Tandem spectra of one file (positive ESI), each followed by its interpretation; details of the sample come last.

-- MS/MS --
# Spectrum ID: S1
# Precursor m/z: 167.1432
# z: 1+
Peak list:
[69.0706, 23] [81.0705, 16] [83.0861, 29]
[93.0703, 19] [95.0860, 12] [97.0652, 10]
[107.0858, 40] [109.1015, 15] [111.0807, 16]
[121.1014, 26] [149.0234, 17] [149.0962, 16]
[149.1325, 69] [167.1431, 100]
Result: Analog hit: 12-Hydroxy lauric acid | O=C(O)CCCCCCCCCCCO | [M+H-2H2O]+ | delta -14.0157 | -CH2. Ion formula C11H19O+. The scaffold is a hypothesis. Eluted at 639 s.
Peak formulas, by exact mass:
  69.0706 = C5H9+ (loss of C6H10O)
  81.0705 = C6H9+ (loss of C5H10O)
  83.0861 = C6H11+ (loss of C5H8O)
  93.0703 = C7H9+ (loss of C4H10O)
  95.0860 = C7H11+ (loss of C4H8O)
  97.0652 = C6H9O+ (loss of C5H10)
  107.0858 = C8H11+ (loss of C3H8O)
  109.1015 = C8H13+ (loss of C3H6O)
  111.0807 = C7H11O+ (loss of C4H8)
  121.1014 = C9H13+ (loss of C2H6O)
  149.1325 = C11H17+ (loss of H2O)
  167.1431 = C11H19O+ precursor

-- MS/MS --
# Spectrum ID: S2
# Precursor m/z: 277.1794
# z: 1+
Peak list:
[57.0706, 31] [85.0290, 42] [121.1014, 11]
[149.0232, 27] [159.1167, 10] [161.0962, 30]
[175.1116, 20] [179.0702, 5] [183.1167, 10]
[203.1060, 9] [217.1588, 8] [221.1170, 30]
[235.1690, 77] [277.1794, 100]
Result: Ion formula C17H25O3+; adduct and structure open. Eluted at 622 s.
Peak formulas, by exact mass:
  57.0706 = C4H9+
  85.0290 = C4H5O2+
  121.1014 = C9H13+
  149.0232 = C8H5O3+
  159.1167 = C12H15+
  161.0962 = C11H13O+
  175.1116 = C12H15O+
  179.0702 = C10H11O3+ (loss of C7H14)
  183.1167 = C14H15+ (loss of C3H10O3)
  217.1588 = C15H21O+ (loss of C2H4O2)
  221.1170 = C13H17O3+ (loss of C4H8)
  235.1690 = C15H23O2+ (loss of C2H2O)
  277.1794 = C17H25O3+ precursor

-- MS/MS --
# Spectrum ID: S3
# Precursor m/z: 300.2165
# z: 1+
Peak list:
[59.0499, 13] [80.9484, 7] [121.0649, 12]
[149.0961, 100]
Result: Likely formula C16H26O4 ([M+NH4]+, ion C16H30NO4+). Eluted at 602 s.
Peak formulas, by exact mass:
  59.0499 = C3H7O+
  121.0649 = C8H9O+
  149.0961 = C10H13O+

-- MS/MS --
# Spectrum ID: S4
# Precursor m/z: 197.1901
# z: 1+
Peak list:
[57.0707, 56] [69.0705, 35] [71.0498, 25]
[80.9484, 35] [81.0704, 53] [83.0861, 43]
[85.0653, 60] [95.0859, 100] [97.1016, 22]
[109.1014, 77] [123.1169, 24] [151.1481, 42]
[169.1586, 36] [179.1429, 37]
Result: Ion formula C13H25O+; adduct and structure open. Eluted at 632 s.
Peak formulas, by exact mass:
  57.0707 = C4H9+
  69.0705 = C5H9+
  71.0498 = C4H7O+
  81.0704 = C6H9+
  83.0861 = C6H11+
  85.0653 = C5H9O+
  95.0859 = C7H11+
  97.1016 = C7H13+
  109.1014 = C8H13+ (loss of C5H12O)
  123.1169 = C9H15+ (loss of C4H10O)
  151.1481 = C11H19+ (loss of C2H6O)
  169.1586 = C11H21O+ (loss of C2H4)

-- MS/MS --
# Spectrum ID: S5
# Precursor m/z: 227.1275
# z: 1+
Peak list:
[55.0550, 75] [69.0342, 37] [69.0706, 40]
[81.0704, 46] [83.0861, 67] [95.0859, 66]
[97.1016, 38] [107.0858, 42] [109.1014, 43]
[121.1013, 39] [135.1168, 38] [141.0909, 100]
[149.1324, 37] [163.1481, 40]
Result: Ion formula C12H19O4+; adduct and structure open. May be an in-source fragment. Eluted at 606 s.
Peak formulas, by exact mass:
  55.0550 = C4H7+
  69.0342 = C4H5O+
  69.0706 = C5H9+
  81.0704 = C6H9+
  83.0861 = C6H11+
  95.0859 = C7H11+
  97.1016 = C7H13+
  107.0858 = C8H11+
  109.1014 = C8H13+
  121.1013 = C9H13+
  135.1168 = C10H15+ (loss of C2H4O4)
  141.0909 = C8H13O2+ (loss of C4H6O2)
  149.1324 = C11H17+ (loss of CH2O4)

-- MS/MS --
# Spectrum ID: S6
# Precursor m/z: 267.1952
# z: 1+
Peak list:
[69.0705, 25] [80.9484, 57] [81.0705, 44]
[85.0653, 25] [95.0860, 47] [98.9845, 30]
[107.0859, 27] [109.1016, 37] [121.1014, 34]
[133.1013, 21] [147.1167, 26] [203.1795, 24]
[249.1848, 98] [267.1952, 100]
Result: Ion formula C16H27O3+; adduct and structure open. Eluted at 596 s.
Peak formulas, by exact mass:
  69.0705 = C5H9+
  81.0705 = C6H9+
  85.0653 = C5H9O+
  95.0860 = C7H11+
  107.0859 = C8H11+
  109.1016 = C8H13+
  121.1014 = C9H13+
  133.1013 = C10H13+
  147.1167 = C11H15+
  203.1795 = C15H23+ (loss of CH2O2 + H2O)
  249.1848 = C16H25O2+ (loss of H2O)
  267.1952 = C16H27O3+ precursor

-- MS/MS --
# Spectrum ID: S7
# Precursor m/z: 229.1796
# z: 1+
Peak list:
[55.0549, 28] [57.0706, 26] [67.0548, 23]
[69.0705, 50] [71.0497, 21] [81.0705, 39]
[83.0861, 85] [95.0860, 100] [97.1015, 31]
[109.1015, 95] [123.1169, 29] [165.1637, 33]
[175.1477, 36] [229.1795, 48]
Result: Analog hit: Dodecanedioic acid | O=C(O)CCCCCCCCCCC(=O)O | [M+H-H2O]+ | delta +16.0313 | +CH4. Ion formula C13H25O3+. Treat the relationship as a lead only. Eluted at 605 s.
Peak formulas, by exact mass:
  55.0549 = C4H7+
  57.0706 = C4H9+
  67.0548 = C5H7+
  69.0705 = C5H9+
  71.0497 = C4H7O+
  81.0705 = C6H9+
  83.0861 = C6H11+
  95.0860 = C7H11+
  97.1015 = C7H13+
  109.1015 = C8H13+
  123.1169 = C9H15+
  165.1637 = C12H21+ (loss of CH2O2 + H2O)
  175.1477 = C13H19+ (loss of 3 H2O)
  229.1795 = C13H25O3+ precursor

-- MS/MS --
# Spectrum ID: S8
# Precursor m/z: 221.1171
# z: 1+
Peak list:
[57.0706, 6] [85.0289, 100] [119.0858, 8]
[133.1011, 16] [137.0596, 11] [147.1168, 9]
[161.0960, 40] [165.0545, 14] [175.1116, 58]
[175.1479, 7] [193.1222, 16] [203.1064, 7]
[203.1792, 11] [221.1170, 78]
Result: Ion formula C13H17O3+; adduct and structure open. May be an in-source fragment. Eluted at 622 s.
Peak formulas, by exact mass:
  57.0706 = C4H9+
  85.0289 = C4H5O2+
  119.0858 = C9H11+
  133.1011 = C10H13+ (loss of C3H4O3)
  137.0596 = C8H9O2+ (loss of C5H8O)
  147.1168 = C11H15+ (loss of C2H2O3)
  161.0960 = C11H13O+ (loss of C2H4O2)
  165.0545 = C9H9O3+ (loss of C4H8)
  175.1116 = C12H15O+ (loss of CH2O2)
  193.1222 = C12H17O2+ (loss of CO)
  203.1064 = C13H15O2+ (loss of H2O)
  221.1170 = C13H17O3+ precursor

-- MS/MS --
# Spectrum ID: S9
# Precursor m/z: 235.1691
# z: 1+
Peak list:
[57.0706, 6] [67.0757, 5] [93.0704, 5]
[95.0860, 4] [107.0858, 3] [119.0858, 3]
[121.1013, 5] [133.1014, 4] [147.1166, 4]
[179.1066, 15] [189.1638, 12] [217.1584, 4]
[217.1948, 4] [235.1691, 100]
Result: Ion formula C15H23O2+; adduct and structure open. Eluted at 602 s.
Peak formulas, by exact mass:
  57.0706 = C4H9+
  93.0704 = C7H9+
  95.0860 = C7H11+
  107.0858 = C8H11+
  119.0858 = C9H11+
  121.1013 = C9H13+
  133.1014 = C10H13+
  147.1166 = C11H15+ (loss of C4H8O2)
  179.1066 = C11H15O2+ (loss of C4H8)
  189.1638 = C14H21+ (loss of CH2O2)
  217.1584 = C15H21O+ (loss of H2O)
  235.1691 = C15H23O2+ precursor
Candidates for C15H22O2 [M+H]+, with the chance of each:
  Valerenic acid, CC(=CC1CCC(C)C2CCC(C)=C12)C(=O)O: 0.48
  Zizanoic acid, C=C1C2CCC(C(=O)O)C23CCC(C3)C1(C)C: 0.05
  something else: 0.47

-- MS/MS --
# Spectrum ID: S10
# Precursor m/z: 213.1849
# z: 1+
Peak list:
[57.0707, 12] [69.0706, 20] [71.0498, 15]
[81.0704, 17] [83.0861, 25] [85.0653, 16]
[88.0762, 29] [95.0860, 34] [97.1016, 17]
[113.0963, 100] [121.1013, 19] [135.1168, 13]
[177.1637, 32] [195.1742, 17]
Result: Likely formula C13H24O2 ([M+H]+, ion C13H25O2+). Eluted at 641 s.
Peak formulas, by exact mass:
  57.0707 = C4H9+
  69.0706 = C5H9+
  71.0498 = C4H7O+
  81.0704 = C6H9+
  83.0861 = C6H11+
  85.0653 = C5H9O+
  95.0860 = C7H11+
  97.1016 = C7H13+
  113.0963 = C7H13O+
  135.1168 = C10H15+ (loss of C3H10O2)
  177.1637 = C13H21+ (loss of 2 H2O)
  195.1742 = C13H23O+ (loss of H2O)

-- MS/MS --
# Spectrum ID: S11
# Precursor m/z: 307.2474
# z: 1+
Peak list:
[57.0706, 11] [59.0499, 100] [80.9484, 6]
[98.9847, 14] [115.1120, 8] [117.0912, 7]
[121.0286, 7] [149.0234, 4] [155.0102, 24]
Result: Likely formula C16H34O5 ([M+H]+, ion C16H35O5+). Class: Organooxygen compounds. Eluted at 592 s.
Peak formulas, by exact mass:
  57.0706 = C4H9+
  59.0499 = C3H7O+
  115.1120 = C7H15O+
  117.0912 = C6H13O2+
Candidates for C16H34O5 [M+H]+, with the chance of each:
  CCCCOCC(C)OCC(C)OCC(C)OCC(C)O: 0.30
  3-[3-[3-(3-butoxypropoxy)propoxy]propoxy]propan-1-ol, CCCCOCCCOCCCOCCCOCCCO: 0.24
  2-[2-[2-(2-butoxypropoxy)propoxy]propoxy]propan-1-ol, CCCCOC(C)COC(C)COC(C)COC(C)CO: 0.05
  something else: 0.41

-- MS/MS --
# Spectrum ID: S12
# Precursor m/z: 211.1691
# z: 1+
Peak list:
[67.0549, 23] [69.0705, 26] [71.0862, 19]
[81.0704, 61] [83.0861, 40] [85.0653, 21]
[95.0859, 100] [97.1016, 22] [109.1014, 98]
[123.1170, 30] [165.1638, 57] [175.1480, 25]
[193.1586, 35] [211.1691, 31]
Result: Ion formula C13H23O2+; adduct and structure open. Eluted at 628 s.
Peak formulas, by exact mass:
  67.0549 = C5H7+
  69.0705 = C5H9+
  71.0862 = C5H11+
  81.0704 = C6H9+
  83.0861 = C6H11+
  85.0653 = C5H9O+
  95.0859 = C7H11+
  97.1016 = C7H13+
  109.1014 = C8H13+
  123.1170 = C9H15+ (loss of C4H8O2)
  165.1638 = C12H21+ (loss of CH2O2)
  175.1480 = C13H19+ (loss of 2 H2O)
  193.1586 = C13H21O+ (loss of H2O)
  211.1691 = C13H23O2+ precursor

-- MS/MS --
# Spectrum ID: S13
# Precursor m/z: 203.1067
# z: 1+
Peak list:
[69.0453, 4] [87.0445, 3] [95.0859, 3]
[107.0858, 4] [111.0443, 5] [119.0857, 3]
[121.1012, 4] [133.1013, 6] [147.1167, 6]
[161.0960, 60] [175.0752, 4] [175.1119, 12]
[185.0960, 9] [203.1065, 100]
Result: Ion formula C13H15O2+; adduct and structure open. Eluted at 632 s.
Peak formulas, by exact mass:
  87.0445 = C4H7O2+
  95.0859 = C7H11+
  107.0858 = C8H11+ (loss of C5H4O2)
  111.0443 = C6H7O2+ (loss of C7H8)
  119.0857 = C9H11+ (loss of C4H4O2)
  121.1012 = C9H13+ (loss of C4H2O2)
  133.1013 = C10H13+ (loss of C3H2O2)
  147.1167 = C11H15+ (loss of C2O2)
  161.0960 = C11H13O+ (loss of C2H2O)
  175.0752 = C11H11O2+ (loss of C2H4)
  175.1119 = C12H15O+ (loss of CO)
  185.0960 = C13H13O+ (loss of H2O)
  203.1065 = C13H15O2+ precursor

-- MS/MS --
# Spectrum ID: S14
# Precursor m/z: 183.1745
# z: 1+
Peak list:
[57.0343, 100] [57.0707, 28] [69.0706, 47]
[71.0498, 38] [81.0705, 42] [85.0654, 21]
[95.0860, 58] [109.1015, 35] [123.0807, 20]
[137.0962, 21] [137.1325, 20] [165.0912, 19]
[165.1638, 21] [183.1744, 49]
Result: Likely formula C12H22O ([M+H]+, ion C12H23O+). Eluted at 638 s.
Peak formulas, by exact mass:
  57.0343 = C3H5O+
  57.0707 = C4H9+
  69.0706 = C5H9+
  71.0498 = C4H7O+
  81.0705 = C6H9+
  85.0654 = C5H9O+ (loss of C7H14)
  95.0860 = C7H11+ (loss of C5H12O)
  109.1015 = C8H13+ (loss of C4H10O)
  137.1325 = C10H17+ (loss of C2H6O)
  165.1638 = C12H21+ (loss of H2O)
  183.1744 = C12H23O+ precursor

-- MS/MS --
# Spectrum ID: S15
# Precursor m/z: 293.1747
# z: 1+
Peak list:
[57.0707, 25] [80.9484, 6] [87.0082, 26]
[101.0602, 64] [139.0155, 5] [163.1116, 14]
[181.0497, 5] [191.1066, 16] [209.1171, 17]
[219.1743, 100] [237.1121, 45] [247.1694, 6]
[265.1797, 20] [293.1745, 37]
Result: Likely formula C17H24O4 ([M+H]+, ion C17H25O4+). Eluted at 638 s.
Peak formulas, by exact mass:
  57.0707 = C4H9+
  87.0082 = C3H3O3+
  101.0602 = C5H9O2+
  163.1116 = C11H15O+
  181.0497 = C9H9O4+
  191.1066 = C12H15O2+
  209.1171 = C12H17O3+ (loss of C5H8O)
  219.1743 = C15H23O+ (loss of C2H2O3)
  237.1121 = C13H17O4+ (loss of C4H8)
  247.1694 = C16H23O2+ (loss of CH2O2)
  265.1797 = C16H25O3+ (loss of CO)
  293.1745 = C17H25O4+ precursor

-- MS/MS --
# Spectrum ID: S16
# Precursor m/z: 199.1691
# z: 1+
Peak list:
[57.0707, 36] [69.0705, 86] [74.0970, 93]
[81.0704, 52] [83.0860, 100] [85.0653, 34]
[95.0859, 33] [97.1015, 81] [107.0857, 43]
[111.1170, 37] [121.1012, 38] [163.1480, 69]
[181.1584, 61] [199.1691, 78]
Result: Ion formula C12H23O2+; adduct and structure open. Eluted at 621 s.
Peak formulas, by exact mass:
  57.0707 = C4H9+
  69.0705 = C5H9+
  81.0704 = C6H9+
  83.0860 = C6H11+
  85.0653 = C5H9O+
  95.0859 = C7H11+
  97.1015 = C7H13+
  107.0857 = C8H11+ (loss of C4H12O2)
  111.1170 = C8H15+ (loss of C4H8O2)
  121.1012 = C9H13+ (loss of C3H10O2)
  163.1480 = C12H19+ (loss of 2 H2O)
  181.1584 = C12H21O+ (loss of H2O)
  199.1691 = C12H23O2+ precursor
Candidates, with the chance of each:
  5-Dodecanolide, CCCCCCCC1CCCC(=O)O1 as [M+H]+: 0.30
  3-hydroxylauric acid, CCCCCCCCCC(O)CC(=O)O as [M+H-H2O]+: 0.03
  something else: 0.67

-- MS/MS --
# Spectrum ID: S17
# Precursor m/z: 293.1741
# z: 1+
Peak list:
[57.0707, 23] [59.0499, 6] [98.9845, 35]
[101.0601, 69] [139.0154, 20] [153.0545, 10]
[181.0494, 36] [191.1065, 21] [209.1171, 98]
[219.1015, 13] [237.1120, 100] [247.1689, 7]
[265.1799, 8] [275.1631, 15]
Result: Likely formula C17H24O4 ([M+H]+, ion C17H25O4+). Eluted at 596 s.
Peak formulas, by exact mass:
  57.0707 = C4H9+
  59.0499 = C3H7O+
  101.0601 = C5H9O2+
  153.0545 = C8H9O3+
  181.0494 = C9H9O4+
  191.1065 = C12H15O2+
  209.1171 = C12H17O3+ (loss of C5H8O)
  219.1015 = C13H15O3+ (loss of C4H10O)
  237.1120 = C13H17O4+ (loss of C4H8)
  247.1689 = C16H23O2+ (loss of CH2O2)
  265.1799 = C16H25O3+ (loss of CO)

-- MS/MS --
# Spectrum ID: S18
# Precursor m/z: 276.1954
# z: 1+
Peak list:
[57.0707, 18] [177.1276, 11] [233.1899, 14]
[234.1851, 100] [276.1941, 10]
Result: Ion formula C17H26NO2+; adduct and structure open. Eluted at 606 s.
Peak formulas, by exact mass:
  57.0707 = C4H9+
  177.1276 = C12H17O+ (loss of C5H9NO)
  233.1899 = C16H25O+ (loss of HNCO)
  234.1851 = C15H24NO+ (loss of C2H2O)
  276.1941 = C17H26NO2+ precursor

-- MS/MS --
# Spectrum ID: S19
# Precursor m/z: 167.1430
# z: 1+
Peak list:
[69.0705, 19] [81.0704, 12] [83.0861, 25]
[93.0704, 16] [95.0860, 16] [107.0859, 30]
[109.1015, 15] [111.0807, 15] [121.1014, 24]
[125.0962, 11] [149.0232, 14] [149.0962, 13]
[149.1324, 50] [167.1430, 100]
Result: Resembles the [M+H-2H2O]+ spectrum of 12-Hydroxy lauric acid (O=C(O)CCCCCCCCCCCO, m/z 181.1587); the precursor differs by -CH2. That gives C11H19O+. The scaffold is a hypothesis. Eluted at 605 s.
Peak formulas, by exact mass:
  69.0705 = C5H9+ (loss of C6H10O)
  81.0704 = C6H9+ (loss of C5H10O)
  83.0861 = C6H11+ (loss of C5H8O)
  93.0704 = C7H9+ (loss of C4H10O)
  95.0860 = C7H11+ (loss of C4H8O)
  107.0859 = C8H11+ (loss of C3H8O)
  109.1015 = C8H13+ (loss of C3H6O)
  111.0807 = C7H11O+ (loss of C4H8)
  121.1014 = C9H13+ (loss of C2H6O)
  125.0962 = C8H13O+ (loss of C3H6)
  149.1324 = C11H17+ (loss of H2O)
  167.1430 = C11H19O+ precursor

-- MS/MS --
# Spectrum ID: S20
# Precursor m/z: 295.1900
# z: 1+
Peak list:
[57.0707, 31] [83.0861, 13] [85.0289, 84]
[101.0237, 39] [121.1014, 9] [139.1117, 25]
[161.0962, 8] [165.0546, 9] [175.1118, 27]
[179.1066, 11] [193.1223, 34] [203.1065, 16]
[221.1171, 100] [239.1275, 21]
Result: Likely formula C17H26O4 ([M+H]+, ion C17H27O4+). Eluted at 609 s.
Peak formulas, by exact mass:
  57.0707 = C4H9+
  83.0861 = C6H11+
  85.0289 = C4H5O2+
  101.0237 = C4H5O3+
  121.1014 = C9H13+
  139.1117 = C9H15O+
  161.0962 = C11H13O+
  165.0546 = C9H9O3+
  175.1118 = C12H15O+
  179.1066 = C11H15O2+
  193.1223 = C12H17O2+
  221.1171 = C13H17O3+ (loss of C4H10O)
  239.1275 = C13H19O4+ (loss of C4H8)

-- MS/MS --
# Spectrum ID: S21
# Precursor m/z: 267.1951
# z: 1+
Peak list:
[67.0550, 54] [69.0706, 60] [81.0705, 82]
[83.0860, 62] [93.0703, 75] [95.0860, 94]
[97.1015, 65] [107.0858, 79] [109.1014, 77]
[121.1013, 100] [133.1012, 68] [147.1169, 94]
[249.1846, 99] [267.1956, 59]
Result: Ion formula C16H27O3+; adduct and structure open. Eluted at 628 s.
Peak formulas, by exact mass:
  67.0550 = C5H7+
  69.0706 = C5H9+
  81.0705 = C6H9+
  83.0860 = C6H11+
  93.0703 = C7H9+
  95.0860 = C7H11+
  97.1015 = C7H13+
  107.0858 = C8H11+
  109.1014 = C8H13+
  121.1013 = C9H13+
  133.1012 = C10H13+
  147.1169 = C11H15+
  249.1846 = C16H25O2+ (loss of H2O)
  267.1956 = C16H27O3+ precursor

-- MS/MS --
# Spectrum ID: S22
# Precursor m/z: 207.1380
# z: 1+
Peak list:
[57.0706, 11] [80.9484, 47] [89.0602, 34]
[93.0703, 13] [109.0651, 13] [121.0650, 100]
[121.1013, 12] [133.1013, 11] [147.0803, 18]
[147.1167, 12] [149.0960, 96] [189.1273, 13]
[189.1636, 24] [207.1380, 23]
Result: Ion formula C13H19O2+; adduct and structure open. Eluted at 605 s.
Peak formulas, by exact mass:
  57.0706 = C4H9+
  93.0703 = C7H9+
  109.0651 = C7H9O+ (loss of C6H10O)
  121.0650 = C8H9O+ (loss of C5H10O)
  121.1013 = C9H13+ (loss of C4H6O2)
  133.1013 = C10H13+ (loss of C3H6O2)
  147.0803 = C10H11O+ (loss of C3H8O)
  147.1167 = C11H15+ (loss of C2H4O2)
  149.0960 = C10H13O+ (loss of C3H6O)
  189.1273 = C13H17O+ (loss of H2O)
  207.1380 = C13H19O2+ precursor

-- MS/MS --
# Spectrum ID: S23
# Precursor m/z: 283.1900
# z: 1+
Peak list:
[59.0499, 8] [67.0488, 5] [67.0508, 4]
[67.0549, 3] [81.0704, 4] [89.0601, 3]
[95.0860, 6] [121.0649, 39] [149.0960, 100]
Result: Likely formula C16H26O4 ([M+H]+, ion C16H27O4+). Eluted at 599 s.
Peak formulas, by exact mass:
  59.0499 = C3H7O+
  81.0704 = C6H9+
  95.0860 = C7H11+
  121.0649 = C8H9O+
  149.0960 = C10H13O+

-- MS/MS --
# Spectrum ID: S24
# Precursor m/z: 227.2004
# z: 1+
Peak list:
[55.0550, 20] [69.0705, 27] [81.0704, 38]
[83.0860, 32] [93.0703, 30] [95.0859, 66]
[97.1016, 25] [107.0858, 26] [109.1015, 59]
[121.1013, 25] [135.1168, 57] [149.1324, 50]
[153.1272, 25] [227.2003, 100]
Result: Likely formula C14H26O2 ([M+H]+, ion C14H27O2+). Eluted at 612 s.
Peak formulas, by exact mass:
  55.0550 = C4H7+
  69.0705 = C5H9+
  81.0704 = C6H9+
  83.0860 = C6H11+
  93.0703 = C7H9+
  95.0859 = C7H11+
  97.1016 = C7H13+
  107.0858 = C8H11+
  109.1015 = C8H13+
  121.1013 = C9H13+
  149.1324 = C11H17+ (loss of C3H10O2)
  153.1272 = C10H17O+ (loss of C4H10O)
  227.2003 = C14H27O2+ precursor

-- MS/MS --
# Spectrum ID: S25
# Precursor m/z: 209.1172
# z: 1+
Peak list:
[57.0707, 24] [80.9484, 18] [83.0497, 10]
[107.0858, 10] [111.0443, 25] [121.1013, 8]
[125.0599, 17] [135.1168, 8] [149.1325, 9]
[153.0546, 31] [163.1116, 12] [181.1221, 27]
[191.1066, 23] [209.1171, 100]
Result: Ion formula C12H17O3+; adduct and structure open. Eluted at 595 s.
Peak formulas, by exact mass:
  57.0707 = C4H9+
  83.0497 = C5H7O+
  107.0858 = C8H11+
  111.0443 = C6H7O2+ (loss of C6H10O)
  121.1013 = C9H13+ (loss of C3H4O3)
  125.0599 = C7H9O2+ (loss of C5H8O)
  135.1168 = C10H15+ (loss of C2H2O3)
  153.0546 = C8H9O3+ (loss of C4H8)
  163.1116 = C11H15O+ (loss of CH2O2)
  181.1221 = C11H17O2+ (loss of CO)
  191.1066 = C12H15O2+ (loss of H2O)
  209.1171 = C12H17O3+ precursor

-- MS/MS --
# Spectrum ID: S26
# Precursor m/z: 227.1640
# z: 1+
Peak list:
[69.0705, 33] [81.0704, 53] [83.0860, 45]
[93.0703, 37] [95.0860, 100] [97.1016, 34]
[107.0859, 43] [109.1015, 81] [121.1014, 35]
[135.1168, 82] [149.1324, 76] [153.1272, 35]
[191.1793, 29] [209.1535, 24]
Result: Ion formula C13H23O3+; adduct and structure open. Eluted at 612 s.
Peak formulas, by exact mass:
  69.0705 = C5H9+
  81.0704 = C6H9+
  83.0860 = C6H11+
  93.0703 = C7H9+
  95.0860 = C7H11+
  97.1016 = C7H13+
  107.0859 = C8H11+
  109.1015 = C8H13+
  121.1014 = C9H13+
  135.1168 = C10H15+ (loss of C3H8O3)
  149.1324 = C11H17+ (loss of C2H6O3)
  153.1272 = C10H17O+ (loss of C3H6O2)
  209.1535 = C13H21O2+ (loss of H2O)

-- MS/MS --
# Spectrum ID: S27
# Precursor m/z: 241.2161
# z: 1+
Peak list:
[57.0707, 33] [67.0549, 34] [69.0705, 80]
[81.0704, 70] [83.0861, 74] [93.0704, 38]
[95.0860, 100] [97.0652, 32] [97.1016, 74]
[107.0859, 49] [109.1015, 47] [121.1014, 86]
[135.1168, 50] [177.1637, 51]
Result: Likely formula C15H28O2 ([M+H]+, ion C15H29O2+). Class: Fatty Acyls. Eluted at 642 s.
Peak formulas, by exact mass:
  57.0707 = C4H9+
  67.0549 = C5H7+
  69.0705 = C5H9+
  81.0704 = C6H9+
  83.0861 = C6H11+
  93.0704 = C7H9+
  95.0860 = C7H11+
  97.0652 = C6H9O+
  97.1016 = C7H13+
  107.0859 = C8H11+
  109.1015 = C8H13+
  121.1014 = C9H13+
  177.1637 = C13H21+ (loss of C2H8O2)

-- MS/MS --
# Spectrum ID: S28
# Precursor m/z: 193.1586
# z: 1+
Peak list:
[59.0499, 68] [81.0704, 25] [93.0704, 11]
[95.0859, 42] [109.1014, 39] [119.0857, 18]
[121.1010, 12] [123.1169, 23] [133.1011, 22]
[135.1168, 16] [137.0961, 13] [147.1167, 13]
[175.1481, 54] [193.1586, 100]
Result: Ion formula C13H21O+; adduct and structure open. Eluted at 628 s.
Peak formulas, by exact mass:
  59.0499 = C3H7O+
  81.0704 = C6H9+
  93.0704 = C7H9+
  95.0859 = C7H11+ (loss of C6H10O)
  109.1014 = C8H13+ (loss of C5H8O)
  119.0857 = C9H11+ (loss of C4H10O)
  121.1010 = C9H13+ (loss of C4H8O)
  123.1169 = C9H15+ (loss of C4H6O)
  133.1011 = C10H13+ (loss of C3H8O)
  135.1168 = C10H15+ (loss of C3H6O)
  137.0961 = C9H13O+ (loss of C4H8)
  147.1167 = C11H15+ (loss of C2H6O)
  175.1481 = C13H19+ (loss of H2O)
  193.1586 = C13H21O+ precursor

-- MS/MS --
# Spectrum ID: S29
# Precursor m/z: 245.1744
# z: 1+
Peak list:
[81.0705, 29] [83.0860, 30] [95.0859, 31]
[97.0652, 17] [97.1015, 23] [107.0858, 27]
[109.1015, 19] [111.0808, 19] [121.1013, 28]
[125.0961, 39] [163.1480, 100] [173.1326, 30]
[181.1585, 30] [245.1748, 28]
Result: Tentative: Brassylic acid (C13H24O4, [M+H]+), O=C(O)CCCCCCCCCCCC(=O)O, or a close isomer. Lipid shorthand: FA 13:1;O2. Branching and double-bond position are not determined by this spectrum. (Lipids and lipid-like molecules > Fatty Acyls). Eluted at 615 s.
Peak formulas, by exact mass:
  81.0705 = C6H9+
  83.0860 = C6H11+
  95.0859 = C7H11+
  97.0652 = C6H9O+
  97.1015 = C7H13+
  107.0858 = C8H11+
  109.1015 = C8H13+
  111.0808 = C7H11O+
  121.1013 = C9H13+
  125.0961 = C8H13O+
  163.1480 = C12H19+ (loss of CH6O4)
  173.1326 = C13H17+ (loss of H8O4)
  181.1585 = C12H21O+ (loss of CH2O2 + H2O)
  245.1748 = C13H25O4+ precursor

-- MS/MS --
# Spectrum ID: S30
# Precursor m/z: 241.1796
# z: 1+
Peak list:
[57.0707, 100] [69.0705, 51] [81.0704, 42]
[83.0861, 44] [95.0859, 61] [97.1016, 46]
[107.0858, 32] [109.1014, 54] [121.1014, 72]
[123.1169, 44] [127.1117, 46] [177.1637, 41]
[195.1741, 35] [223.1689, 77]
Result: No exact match. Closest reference: 12-Hydroxy lauric acid, O=C(O)CCCCCCCCCCCO ([M+H-H2O]+ 199.1693), shifted by +42.0106 (+C2H2O). That gives C14H25O3+. Suggests an acetyl group added. The scaffold is a hypothesis. Eluted at 622 s.
Peak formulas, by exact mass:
  57.0707 = C4H9+
  69.0705 = C5H9+
  81.0704 = C6H9+
  83.0861 = C6H11+
  95.0859 = C7H11+
  97.1016 = C7H13+
  107.0858 = C8H11+
  109.1014 = C8H13+
  121.1014 = C9H13+
  123.1169 = C9H15+
  127.1117 = C8H15O+
  223.1689 = C14H23O2+ (loss of H2O)

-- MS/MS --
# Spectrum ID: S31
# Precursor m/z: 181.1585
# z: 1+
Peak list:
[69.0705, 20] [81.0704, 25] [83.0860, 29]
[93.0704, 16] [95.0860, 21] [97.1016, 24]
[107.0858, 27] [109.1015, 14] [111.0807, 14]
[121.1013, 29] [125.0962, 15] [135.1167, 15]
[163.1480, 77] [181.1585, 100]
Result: Ion formula C12H21O+; adduct and structure open. Co-elutes with S29, which gives this ion as a fragment: possibly formed in the source. Eluted at 618 s.
Peak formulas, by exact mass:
  69.0705 = C5H9+
  81.0704 = C6H9+
  83.0860 = C6H11+ (loss of C6H10O)
  93.0704 = C7H9+ (loss of C5H12O)
  95.0860 = C7H11+ (loss of C5H10O)
  97.1016 = C7H13+ (loss of C5H8O)
  107.0858 = C8H11+ (loss of C4H10O)
  109.1015 = C8H13+ (loss of C4H8O)
  111.0807 = C7H11O+ (loss of C5H10)
  121.1013 = C9H13+ (loss of C3H8O)
  125.0962 = C8H13O+ (loss of C4H8)
  135.1167 = C10H15+ (loss of C2H6O)
  163.1480 = C12H19+ (loss of H2O)
  181.1585 = C12H21O+ precursor

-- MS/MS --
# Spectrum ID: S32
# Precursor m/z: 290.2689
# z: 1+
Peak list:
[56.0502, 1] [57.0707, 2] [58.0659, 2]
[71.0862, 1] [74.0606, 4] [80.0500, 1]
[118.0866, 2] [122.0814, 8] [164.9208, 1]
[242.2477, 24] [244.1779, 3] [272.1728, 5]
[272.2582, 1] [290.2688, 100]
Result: Ion formula C16H36NO3+; adduct and structure open. Class: Organonitrogen compounds. Eluted at 638 s.
Peak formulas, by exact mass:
  57.0707 = C4H9+
  58.0659 = C3H8N+
  74.0606 = C3H8NO+
  118.0866 = C5H12NO2+
  122.0814 = C4H12NO3+
  242.2477 = C15H32NO+ (loss of CH4O2)
  272.2582 = C16H34NO2+ (loss of H2O)
  290.2688 = C16H36NO3+ precursor

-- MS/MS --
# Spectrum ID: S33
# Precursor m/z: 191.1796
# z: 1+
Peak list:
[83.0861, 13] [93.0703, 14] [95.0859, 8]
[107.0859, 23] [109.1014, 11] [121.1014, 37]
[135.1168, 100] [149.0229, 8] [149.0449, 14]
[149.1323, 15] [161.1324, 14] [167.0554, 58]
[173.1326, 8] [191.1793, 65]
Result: Ion formula C14H23+; adduct and structure open. Eluted at 639 s.
Peak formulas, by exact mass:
  83.0861 = C6H11+
  93.0703 = C7H9+ (loss of C7H14)
  95.0859 = C7H11+ (loss of C7H12)
  107.0859 = C8H11+ (loss of C6H12)
  109.1014 = C8H13+ (loss of C6H10)
  121.1014 = C9H13+ (loss of C5H10)
  135.1168 = C10H15+ (loss of C4H8)
  149.1323 = C11H17+ (loss of C3H6)
  161.1324 = C12H17+ (loss of C2H6)
  191.1793 = C14H23+ precursor
Candidates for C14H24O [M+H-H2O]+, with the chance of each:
  CC(C)=CC1(O)C2(C)CCC(C2)C1(C)C: 0.08
  2-methyl-4-(2,6,6-trimethylcyclohexen-1-yl)but-3-en-2-ol, CC1=C(C=CC(C)(C)O)C(C)(C)CCC1: 0.04
  1,2,3,3,5,6-hexamethylbicyclo[2.2.2]oct-5-en-2-ol, CC1=C(C)C2(C)CCC1C(C)(C)C2(C)O: 0.03
  something else: 0.85

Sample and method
Acquired on: Q Exactive
Run type: blank
Dataset: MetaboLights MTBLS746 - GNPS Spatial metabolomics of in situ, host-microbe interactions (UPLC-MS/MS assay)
Tags: GNPS Metabolomics MetaboLights
Repository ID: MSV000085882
